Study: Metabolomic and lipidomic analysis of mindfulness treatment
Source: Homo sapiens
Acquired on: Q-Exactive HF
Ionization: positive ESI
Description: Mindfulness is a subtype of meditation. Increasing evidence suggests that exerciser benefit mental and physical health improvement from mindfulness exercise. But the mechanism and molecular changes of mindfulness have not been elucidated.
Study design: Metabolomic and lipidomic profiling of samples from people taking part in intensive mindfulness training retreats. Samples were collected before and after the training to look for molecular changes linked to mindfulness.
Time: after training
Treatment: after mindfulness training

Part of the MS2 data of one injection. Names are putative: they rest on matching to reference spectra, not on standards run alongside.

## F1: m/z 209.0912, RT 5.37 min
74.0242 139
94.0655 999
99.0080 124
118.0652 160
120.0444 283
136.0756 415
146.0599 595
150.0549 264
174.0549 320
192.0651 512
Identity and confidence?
[M+H]+, C10H12N2O3, Nc1ccccc1C(=O)CC(N)C(=O)O, Kynurenine [level 2].
Peak formulas, by exact mass: 74.0242 C2H4NO2+ loss of C8H9NO; 94.0655 C6H8N+ (*c1ccccc1N); 99.0080 C4H3O3+ loss of C6H10N2; 118.0652 C8H8N+ loss of C2H5NO3; 120.0444 C7H6NO+ (*C(=O)c1ccccc1N); 136.0756 C8H10NO+ (*CC(=O)c1ccccc1N); 146.0599 C9H8NO+ loss of CH5NO2; 150.0549 C8H8NO2+ loss of C2H5NO; 174.0549 C10H8NO2+ loss of H2O + NH3; 192.0651 C10H10NO3+ loss of NH3

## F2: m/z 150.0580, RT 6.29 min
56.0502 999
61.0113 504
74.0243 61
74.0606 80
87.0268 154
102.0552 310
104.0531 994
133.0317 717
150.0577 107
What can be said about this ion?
[M+H]+ of Methionine (C5H11NO2S); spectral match. CSCCC(N)C(=O)O A positional isomer or stereoisomer could give the same spectrum. Compound class: Organic acids and derivatives / Carboxylic acids and derivatives.
Peak formulas, by exact mass: 56.0502 C3H6N+ loss of C2H6O2S; 61.0113 C2H5S+ loss of C3H7NO2; 74.0243 C2H4NO2+ loss of C3H8S; 74.0606 C3H8NO+ loss of C2H4OS; 87.0268 C4H7S+ loss of CH5NO2; 102.0552 C4H8NO2+ loss of CH4S; 104.0531 C4H10NS+ loss of CH2O2; 133.0317 C5H9O2S+ loss of NH3; 150.0577 C5H12NO2S+ (precursor)

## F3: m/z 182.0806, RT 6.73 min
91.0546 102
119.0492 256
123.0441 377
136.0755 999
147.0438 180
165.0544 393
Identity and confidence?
Neutral formula C9H11NO3 ([M+H]+); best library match Tyrosine, SMILES c1cc(O)ccc1CC(N)C(=O)O. Compound class: Organic acids and derivatives / Carboxylic acids and derivatives.
Peak formulas, by exact mass: 91.0546 C7H7+ loss of C2H5NO3; 119.0492 C8H7O+ loss of CH5NO2; 123.0441 C7H7O2+ loss of C2H5NO; 136.0755 C8H10NO+ loss of CH2O2; 147.0438 C9H7O2+ loss of H2O + NH3; 165.0544 C9H9O3+ loss of NH3

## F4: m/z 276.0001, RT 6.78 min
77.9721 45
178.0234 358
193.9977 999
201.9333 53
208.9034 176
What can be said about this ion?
No confident match or formula.

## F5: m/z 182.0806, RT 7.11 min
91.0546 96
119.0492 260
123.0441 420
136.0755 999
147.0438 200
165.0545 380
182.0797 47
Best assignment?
Tyrosine, C9H11NO3, [M+H]+, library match (level 2). SMILES NC(Cc1ccc(O)cc1)C(=O)O.
Peak formulas, by exact mass: 91.0546 C7H7+ loss of C2H5NO3; 119.0492 C8H7O+ loss of CH5NO2; 123.0441 C7H7O2+ loss of C2H5NO; 136.0755 C8H10NO+ loss of CH2O2; 147.0438 C9H7O2+ loss of H2O + NH3; 165.0545 C9H9O3+ loss of NH3; 182.0797 C9H12NO3+ (precursor)

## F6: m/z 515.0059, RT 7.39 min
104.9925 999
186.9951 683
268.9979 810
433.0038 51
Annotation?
Unassigned.

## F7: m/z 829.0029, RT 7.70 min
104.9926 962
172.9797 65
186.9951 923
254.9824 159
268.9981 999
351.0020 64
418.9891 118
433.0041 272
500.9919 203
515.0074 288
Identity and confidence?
Not annotated.

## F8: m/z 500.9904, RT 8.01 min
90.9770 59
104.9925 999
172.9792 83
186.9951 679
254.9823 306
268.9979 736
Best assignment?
Unknown.

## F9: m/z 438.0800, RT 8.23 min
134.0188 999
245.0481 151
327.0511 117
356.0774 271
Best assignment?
No confident match or formula.

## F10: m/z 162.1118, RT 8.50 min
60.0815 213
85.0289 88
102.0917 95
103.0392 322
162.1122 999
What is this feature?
Ion formula C7H16NO3+; adduct and structure open.
Peak formulas, by exact mass: 60.0815 C3H10N+ loss of C4H6O3; 85.0289 C4H5O2+ loss of C3H11NO; 102.0917 C5H12NO+ loss of C2H4O2; 103.0392 C4H7O3+ loss of C3H9N; 162.1122 C7H16NO3+ (precursor)

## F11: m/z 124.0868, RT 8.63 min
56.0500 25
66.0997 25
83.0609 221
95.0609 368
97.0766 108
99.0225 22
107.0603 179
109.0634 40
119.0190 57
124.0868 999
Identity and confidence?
Ion formula C6H10N3+; adduct and structure open.
Peak formulas, by exact mass: 56.0500 C3H6N+ loss of C3H4N2; 83.0609 C4H7N2+ loss of C2H3N; 95.0609 C5H7N2+ loss of CH3N; 97.0766 C5H9N2+ loss of HCN; 107.0603 C6H7N2+ loss of NH3; 124.0868 C6H10N3+ (precursor)

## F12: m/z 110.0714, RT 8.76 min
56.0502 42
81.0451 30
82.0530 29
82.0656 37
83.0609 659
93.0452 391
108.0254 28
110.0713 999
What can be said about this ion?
Ion C5H8N3+, likely [M+H]+ of C5H7N3; structure open.
Chance of each structure for C5H7N3 [M+H]+: 2-(1H-imidazol-5-yl)ethenamine, NC=Cc1cnc[nH]1 (7%); 3,4-diaminopyridine, N=c1cc[nH]cc1N (4%); other (89%)
Peak formulas, by exact mass: 56.0502 C3H6N+ loss of C2H2N2; 81.0451 C4H5N2+ loss of CH3N; 83.0609 C4H7N2+ loss of HCN; 93.0452 C5H5N2+ loss of NH3; 110.0713 C5H8N3+ (precursor)

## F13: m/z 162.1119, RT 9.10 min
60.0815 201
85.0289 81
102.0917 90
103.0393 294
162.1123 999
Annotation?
Ion formula C7H16NO3+; adduct and structure open.
Peak formulas, by exact mass: 60.0815 C3H10N+ loss of C4H6O3; 85.0289 C4H5O2+ loss of C3H11NO; 102.0917 C5H12NO+ loss of C2H4O2; 103.0393 C4H7O3+ loss of C3H9N; 162.1123 C7H16NO3+ (precursor)

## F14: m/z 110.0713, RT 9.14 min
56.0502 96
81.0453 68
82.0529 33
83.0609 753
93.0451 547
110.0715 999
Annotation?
Ion C5H8N3+, likely [M+H]+ of C5H7N3; structure open.
Chance of each structure for C5H7N3 [M+H]+: 2-(1H-imidazol-5-yl)ethenamine, NC=Cc1cnc[nH]1 (7%); 3,4-diaminopyridine, N=c1cc[nH]cc1N (4%); other (89%)
Peak formulas, by exact mass: 56.0502 C3H6N+ loss of C2H2N2; 81.0453 C4H5N2+ loss of CH3N; 83.0609 C4H7N2+ loss of HCN; 93.0451 C5H5N2+ loss of NH3; 110.0715 C5H8N3+ (precursor)

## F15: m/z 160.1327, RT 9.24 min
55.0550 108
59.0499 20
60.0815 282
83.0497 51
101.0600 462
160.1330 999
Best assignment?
Ion formula C8H18NO2+; adduct and structure open.
Peak formulas, by exact mass: 55.0550 C4H7+ loss of C4H11NO2; 59.0499 C3H7O+ loss of C5H11NO; 60.0815 C3H10N+ loss of C5H8O2; 83.0497 C5H7O+ loss of C3H11NO; 101.0600 C5H9O2+ loss of C3H9N; 160.1330 C8H18NO2+ (precursor)

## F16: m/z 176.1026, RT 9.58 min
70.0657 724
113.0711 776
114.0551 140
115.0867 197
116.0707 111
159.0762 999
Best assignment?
Neutral formula C6H13N3O3 ([M+H]+); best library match Citrulline, SMILES NC(=O)NCCCC(N)C(=O)O. Compound class: Carboxylic acids and derivatives.
Peak formulas, by exact mass: 70.0657 C4H8N+ loss of C2H6N2O3; 113.0711 C5H9N2O+ loss of CH5NO2; 114.0551 C5H8NO2+ loss of CH6N2O; 115.0867 C5H11N2O+ loss of CH3NO2; 116.0707 C5H10NO2+ (*CCCC(N)C(=O)O); 159.0762 C6H11N2O3+ loss of NH3

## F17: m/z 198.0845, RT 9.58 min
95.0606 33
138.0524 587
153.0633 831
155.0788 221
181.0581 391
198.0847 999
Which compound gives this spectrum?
Level 2: Citrulline | C6H13N3O3 | [M+Na]+ | C(N)(=O)NCCCC(N)C(=O)O.
Peak formulas, by exact mass: 138.0524 C5H9NNaO2+ loss of CH4N2O; 153.0633 C5H10N2NaO2+ loss of CH3NO; 155.0788 C5H12N2NaO2+ loss of HNCO; 181.0581 C6H10N2NaO3+ loss of NH3; 198.0847 C6H13N3NaO3+ (precursor)

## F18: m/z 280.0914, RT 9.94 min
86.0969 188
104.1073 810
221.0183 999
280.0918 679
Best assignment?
Best structure, with high confidence: Glycero-3-phosphocholine, C[N+](C)(C)CCOP(=O)([O-])OCC(O)CO (C8H20NO6P, [M+Na]+). Likely class: Glycerophospholipids.
Chance of each structure for C8H20NO6P [M+Na]+: Glycero-3-phosphocholine, C[N+](C)(C)CCOP(=O)([O-])OCC(O)CO (98%); other (2%)
Peak formulas, by exact mass: 86.0969 C5H12N+ loss of C3H8NaO6P; 104.1073 C5H14NO+ choline; 221.0183 C5H11NaO6P+ (*CCOP(=O)([O-])OCC(O)CO); 280.0918 C8H20NNaO6P+ (precursor)

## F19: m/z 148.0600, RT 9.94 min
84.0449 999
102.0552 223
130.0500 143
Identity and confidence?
Best structure, with high confidence: glutamic acid, NC(CCC(=O)O)C(=O)O (C5H9NO4, [M+H]+). Likely class: Carboxylic acids and derivatives.
Chance of each structure for C5H9NO4 [M+H]+: glutamic acid, NC(CCC(=O)O)C(=O)O (94%); other (6%)
Peak formulas, by exact mass: 84.0449 C4H6NO+ loss of CH2O2 + H2O; 102.0552 C4H8NO2+ loss of CH2O2; 130.0500 C5H8NO3+ loss of H2O

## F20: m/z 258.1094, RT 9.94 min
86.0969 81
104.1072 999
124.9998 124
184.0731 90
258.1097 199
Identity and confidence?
Putatively Glycero-3-phosphocholine (C8H20NO6P, [M+H]+): C[N+](C)(C)CCOP(=O)([O-])OCC(O)CO. (Lipids and lipid-like molecules / Glycerophospholipids).
Peak formulas, by exact mass: 86.0969 C5H12N+ loss of C3H9O6P; 104.1072 C5H14NO+ loss of C3H7O5P; 124.9998 C2H6O4P+ loss of C6H15NO2; 184.0731 C5H15NO4P+ loss of C3H6O2; 258.1097 C8H21NO6P+ (precursor)

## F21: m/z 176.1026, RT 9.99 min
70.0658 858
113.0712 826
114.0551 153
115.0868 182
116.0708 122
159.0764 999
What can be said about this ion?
Neutral formula C6H13N3O3 ([M+H]+); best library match Citrulline, SMILES NC(=O)NCCCC(N)C(=O)O.
Peak formulas, by exact mass: 70.0658 C4H8N+ loss of C2H6N2O3; 113.0712 C5H9N2O+ loss of CH5NO2; 114.0551 C5H8NO2+ loss of CH6N2O; 115.0868 C5H11N2O+ loss of CH3NO2; 116.0708 C5H10NO2+ (*CCCC(N)C(=O)O); 159.0764 C6H11N2O3+ loss of NH3

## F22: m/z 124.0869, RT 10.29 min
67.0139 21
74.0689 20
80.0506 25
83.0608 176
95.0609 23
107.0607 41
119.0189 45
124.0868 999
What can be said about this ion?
Ion formula C6H10N3+; adduct and structure open.
Peak formulas, by exact mass: 80.0506 C5H6N+ loss of CH4N2; 83.0608 C4H7N2+ loss of C2H3N; 95.0609 C5H7N2+ loss of CH3N; 107.0607 C6H7N2+ loss of NH3; 124.0868 C6H10N3+ (precursor)

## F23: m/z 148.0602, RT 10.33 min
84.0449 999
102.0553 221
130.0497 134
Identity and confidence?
Best structure, with high confidence: glutamic acid, NC(CCC(=O)O)C(=O)O (C5H9NO4, [M+H]+). Likely class: Carboxylic acids and derivatives.
Chance of each structure for C5H9NO4 [M+H]+: glutamic acid, NC(CCC(=O)O)C(=O)O (94%); other (6%)
Peak formulas, by exact mass: 84.0449 C4H6NO+ loss of CH2O2 + H2O; 102.0553 C4H8NO2+ loss of CH2O2; 130.0497 C5H8NO3+ loss of H2O

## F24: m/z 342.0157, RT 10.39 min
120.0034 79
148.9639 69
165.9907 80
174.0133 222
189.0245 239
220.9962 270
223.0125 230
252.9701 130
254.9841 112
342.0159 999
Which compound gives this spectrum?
Not annotated.

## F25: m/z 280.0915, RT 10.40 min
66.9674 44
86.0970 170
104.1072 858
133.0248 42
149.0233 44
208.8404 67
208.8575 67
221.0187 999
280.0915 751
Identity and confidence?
Best structure, with high confidence: Glycero-3-phosphocholine, C[N+](C)(C)CCOP(=O)([O-])OCC(O)CO (C8H20NO6P, [M+Na]+). Likely class: Glycerophospholipids.
Chance of each structure for C8H20NO6P [M+Na]+: Glycero-3-phosphocholine, C[N+](C)(C)CCOP(=O)([O-])OCC(O)CO (97%); other (3%)
Peak formulas, by exact mass: 86.0970 C5H12N+ loss of C3H8NaO6P; 104.1072 C5H14NO+ choline; 221.0187 C5H11NaO6P+ (*CCOP(=O)([O-])OCC(O)CO); 280.0915 C8H20NNaO6P+ (precursor)

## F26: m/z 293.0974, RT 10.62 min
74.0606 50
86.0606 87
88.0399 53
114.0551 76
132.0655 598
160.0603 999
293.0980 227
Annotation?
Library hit: EDTA; C10H16N2O8; [M+H]+; O=C(O)CN(CCN(CC(=O)O)CC(=O)O)CC(=O)O.
Peak formulas, by exact mass: 74.0606 C3H8NO+; 86.0606 C4H8NO+; 88.0399 C3H6NO2+; 114.0551 C5H8NO2+ loss of C5H9NO6; 132.0655 C5H10NO3+ loss of C5H7NO5; 160.0603 C6H10NO4+ (*CCN(CC(=O)O)CC(=O)O); 293.0980 C10H17N2O8+ (precursor)

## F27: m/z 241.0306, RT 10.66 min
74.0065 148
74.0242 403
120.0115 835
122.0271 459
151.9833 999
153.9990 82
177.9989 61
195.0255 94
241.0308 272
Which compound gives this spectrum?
[M+H]+ of Cystine (C6H12N2O4S2); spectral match. NC(CSSCC(N)C(=O)O)C(=O)O Stereochemistry is not determined.
Peak formulas, by exact mass: 74.0065 C2H4NS+ loss of C4H9NO4S; 74.0242 C2H4NO2+ loss of C4H9NO2S2; 120.0115 C3H6NO2S+ loss of C3H7NO2S; 122.0271 C3H8NO2S+ loss of C3H5NO2S; 151.9833 C3H6NO2S2+ loss of C3H7NO2; 153.9990 C3H8NO2S2+ loss of C3H5NO2; 177.9989 C5H8NO2S2+ loss of CH5NO2; 195.0255 C5H11N2O2S2+ loss of CH2O2; 241.0308 C6H13N2O4S2+ (precursor)

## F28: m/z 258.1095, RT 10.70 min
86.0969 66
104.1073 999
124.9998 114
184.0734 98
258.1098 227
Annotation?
[M+H]+ of Glycero-3-phosphocholine (C8H20NO6P); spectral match. C[N+](C)(C)CCOP(=O)([O-])OCC(O)CO Stereochemistry is not determined. Class: Glycerophospholipids.
Peak formulas, by exact mass: 86.0969 C5H12N+ loss of C3H9O6P; 104.1073 C5H14NO+ loss of C3H7O5P; 124.9998 C2H6O4P+ loss of C6H15NO2; 184.0734 C5H15NO4P+ loss of C3H6O2; 258.1098 C8H21NO6P+ (precursor)

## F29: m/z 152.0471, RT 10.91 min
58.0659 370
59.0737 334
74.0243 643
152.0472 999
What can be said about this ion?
No confident match or formula.

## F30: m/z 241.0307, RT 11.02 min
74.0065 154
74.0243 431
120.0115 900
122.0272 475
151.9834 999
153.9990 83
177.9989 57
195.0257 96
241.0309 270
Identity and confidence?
Neutral formula C6H12N2O4S2 ([M+H]+); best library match Cystine, SMILES NC(CSSCC(N)C(=O)O)C(=O)O. Class: Organic acids and derivatives > Carboxylic acids and derivatives.
Peak formulas, by exact mass: 74.0065 C2H4NS+ loss of C4H9NO4S; 74.0243 C2H4NO2+ loss of C4H9NO2S2; 120.0115 C3H6NO2S+ loss of C3H7NO2S; 122.0272 C3H8NO2S+ loss of C3H5NO2S; 151.9834 C3H6NO2S2+ loss of C3H7NO2; 153.9990 C3H8NO2S2+ loss of C3H5NO2; 177.9989 C5H8NO2S2+ loss of CH5NO2; 195.0257 C5H11N2O2S2+ loss of CH2O2; 241.0309 C6H13N2O4S2+ (precursor)
